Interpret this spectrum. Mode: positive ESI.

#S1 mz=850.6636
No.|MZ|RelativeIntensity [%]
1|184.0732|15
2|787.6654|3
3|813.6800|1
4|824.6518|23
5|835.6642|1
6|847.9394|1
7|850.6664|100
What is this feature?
[M+H]+ of PC O-42:5, C50H92NO7P (rule-based lipid annotation). Sum composition; the individual chains are not resolved. Retention time: 489 s.
Annotated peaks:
184.0732 C5H15NO4P+
824.6518 C48H91NO7P+ (C2H2 lost)
850.6664 C50H93NO7P+ (precursor)

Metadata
Organism or sample type: Homo sapiens
Material: plasma
Title: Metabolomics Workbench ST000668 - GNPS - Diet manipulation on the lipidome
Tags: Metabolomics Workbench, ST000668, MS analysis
